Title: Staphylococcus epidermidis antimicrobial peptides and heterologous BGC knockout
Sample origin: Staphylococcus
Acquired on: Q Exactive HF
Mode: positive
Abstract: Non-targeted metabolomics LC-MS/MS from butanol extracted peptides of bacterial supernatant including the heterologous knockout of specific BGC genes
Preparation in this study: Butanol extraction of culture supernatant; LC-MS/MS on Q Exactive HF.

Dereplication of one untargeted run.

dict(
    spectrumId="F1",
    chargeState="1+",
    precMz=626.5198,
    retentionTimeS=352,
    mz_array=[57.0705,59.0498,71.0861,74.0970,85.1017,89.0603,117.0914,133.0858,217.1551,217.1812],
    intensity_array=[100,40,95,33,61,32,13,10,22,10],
    annotation=["C4H9+","C3H7O+","C5H11+","","C6H13+","","C6H13O2+","","","C12H25O3+"]
)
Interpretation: Composition C33H72NO9+; not identified further. Likely class: Organooxygen compounds.

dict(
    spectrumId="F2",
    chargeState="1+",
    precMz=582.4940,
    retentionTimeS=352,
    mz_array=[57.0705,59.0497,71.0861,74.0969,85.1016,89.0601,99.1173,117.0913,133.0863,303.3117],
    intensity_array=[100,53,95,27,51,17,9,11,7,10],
    annotation=["C4H9+","C3H7O+","C5H11+","","C6H13+","","C7H15+","C6H13O2+","",""]
)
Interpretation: Composition C31H68NO8+; not identified further. Likely class: Organooxygen compounds.

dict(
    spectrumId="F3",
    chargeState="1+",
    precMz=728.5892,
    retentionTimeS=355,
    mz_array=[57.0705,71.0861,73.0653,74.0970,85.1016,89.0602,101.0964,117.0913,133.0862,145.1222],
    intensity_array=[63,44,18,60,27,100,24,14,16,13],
    annotation=["C4H9+","C5H11+","C4H9O+","","C6H13+","","C6H13O+","C6H13O2+","","C8H17O2+"]
)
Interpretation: Composition C38H82NO11+; not identified further. Likely class: Organooxygen compounds.

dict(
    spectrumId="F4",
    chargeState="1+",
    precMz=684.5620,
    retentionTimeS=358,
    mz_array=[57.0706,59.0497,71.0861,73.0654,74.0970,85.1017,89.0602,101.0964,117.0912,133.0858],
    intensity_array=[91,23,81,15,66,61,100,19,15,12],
    annotation=["C4H9+","C3H7O+","C5H11+","C4H9O+","","C6H13+","","C6H13O+","C6H13O2+",""]
)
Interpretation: Composition C36H78NO10+; not identified further.

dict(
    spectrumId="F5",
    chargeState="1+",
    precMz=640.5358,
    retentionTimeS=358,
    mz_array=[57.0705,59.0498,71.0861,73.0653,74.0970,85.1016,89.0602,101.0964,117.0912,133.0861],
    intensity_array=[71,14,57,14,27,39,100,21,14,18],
    annotation=["C4H9+","C3H7O+","C5H11+","C4H9O+","","C6H13+","","C6H13O+","C6H13O2+",""]
)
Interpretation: Composition C34H74NO9+; not identified further. Likely class: Organooxygen compounds.

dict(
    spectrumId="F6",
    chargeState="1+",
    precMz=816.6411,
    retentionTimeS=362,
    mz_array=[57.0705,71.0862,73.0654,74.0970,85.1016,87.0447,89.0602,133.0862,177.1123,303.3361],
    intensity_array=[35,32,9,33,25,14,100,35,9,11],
    annotation=["C4H9+","C5H11+","C4H9O+","","C6H13+","C4H7O2+","C4H9O2+","C6H13O3+","C8H17O4+",""]
)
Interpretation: Composition C42H90NO13+; not identified further. Likely class: Organooxygen compounds.

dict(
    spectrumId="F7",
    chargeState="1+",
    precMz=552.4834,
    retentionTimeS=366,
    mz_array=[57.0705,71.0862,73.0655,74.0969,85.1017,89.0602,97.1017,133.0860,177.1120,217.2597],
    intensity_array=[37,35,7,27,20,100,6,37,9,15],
    annotation=["C4H9+","C5H11+","C4H9O+","","C6H13+","","C7H13+","","",""]
)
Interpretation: Composition C30H66NO7+; not identified further. Likely class: Organooxygen compounds.

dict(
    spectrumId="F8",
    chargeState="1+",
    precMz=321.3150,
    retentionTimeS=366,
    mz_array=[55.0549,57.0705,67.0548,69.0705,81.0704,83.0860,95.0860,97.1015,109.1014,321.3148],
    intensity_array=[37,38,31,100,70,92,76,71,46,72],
    annotation=["C4H7+","C4H9+","C5H7+","C5H9+","C6H9+","C6H11+","C7H11+","C7H13+","C8H13+","C22H41O+ (precursor)"]
)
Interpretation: Composition C22H41O+; not identified further. Likely class: Fatty Acyls.

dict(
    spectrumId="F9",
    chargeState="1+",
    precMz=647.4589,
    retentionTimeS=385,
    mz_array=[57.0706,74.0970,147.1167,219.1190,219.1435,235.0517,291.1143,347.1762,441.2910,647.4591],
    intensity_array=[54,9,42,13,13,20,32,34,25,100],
    annotation=["C4H9+","","C11H15+","","","C12H12O3P+","C16H20O3P+","","","C42H64O3P+ (precursor)"]
)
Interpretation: Likely formula C42H63O3P ([M+H]+, ion C42H64O3P+). Likely class: Benzene and substituted derivatives.
Structure candidates for C42H63O3P [M+H]+, most likely first: Irgafos 168, CC(C)(C)c1ccc(OP(Oc2ccc(C(C)(C)C)cc2C(C)(C)C)Oc2ccc(C(C)(C)C)cc2C(C)(C)C)c(C(C)(C)C)c1, p=0.30; tris(3,5-ditert-butylphenyl) phosphite, CC(C)(C)c1cc(OP(Oc2cc(C(C)(C)C)cc(C(C)(C)C)c2)Oc2cc(C(C)(C)C)cc(C(C)(C)C)c2)cc(C(C)(C)C)c1, p=0.07; other, p=0.63

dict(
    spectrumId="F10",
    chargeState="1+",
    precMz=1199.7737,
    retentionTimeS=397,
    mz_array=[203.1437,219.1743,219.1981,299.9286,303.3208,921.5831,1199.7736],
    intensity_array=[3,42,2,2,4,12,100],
    annotation=["C14H19O+","C15H23O+ (*Cc1cc(C(C)(C)C)c(O)c(C(C)(C)C)c1)","","","","","C73H108NaO12+ (precursor)"]
)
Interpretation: Best structure, with high confidence: Antioxidant 1010, CC(C)(C)c1cc(CCC(=O)OCC(COC(=O)CCc2cc(C(C)(C)C)c(O)c(C(C)(C)C)c2)(COC(=O)CCc2cc(C(C)(C)C)c(O)c(C(C)(C)C)c2)COC(=O)CCc2cc(C(C)(C)C)c(O)c(C(C)(C)C)c2)cc(C(C)(C)C)c1O (C73H108O12, [M+Na]+).
Structure candidates for C73H108O12 [M+Na]+, most likely first: Antioxidant 1010, CC(C)(C)c1cc(CCC(=O)OCC(COC(=O)CCc2cc(C(C)(C)C)c(O)c(C(C)(C)C)c2)(COC(=O)CCc2cc(C(C)(C)C)c(O)c(C(C)(C)C)c2)COC(=O)CCc2cc(C(C)(C)C)c(O)c(C(C)(C)C)c2)cc(C(C)(C)C)c1O, p=0.92; other, p=0.08

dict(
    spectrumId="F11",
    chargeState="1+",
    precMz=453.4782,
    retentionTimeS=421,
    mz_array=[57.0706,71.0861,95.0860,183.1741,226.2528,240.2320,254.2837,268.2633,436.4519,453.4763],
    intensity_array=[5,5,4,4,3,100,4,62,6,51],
    annotation=["C4H9+","C5H11+","C7H11+","C12H23O+","","C15H30NO+","","C17H34NO+","C29H58NO+ (loss of NH3)","C29H61N2O+ (precursor)"]
)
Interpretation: Likely formula C29H60N2O ([M+H]+, ion C29H61N2O+). Likely class: Fatty Acyls.

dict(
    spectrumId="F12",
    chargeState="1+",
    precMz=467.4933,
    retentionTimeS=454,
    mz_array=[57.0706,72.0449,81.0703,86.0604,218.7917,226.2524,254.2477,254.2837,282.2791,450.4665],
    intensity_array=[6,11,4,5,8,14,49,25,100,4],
    annotation=["C4H9+","C3H6NO+","C6H9+","C4H8NO+","","","C16H32NO+","","C18H36NO+",""]
)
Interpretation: Composition C30H63N2O+; not identified further.
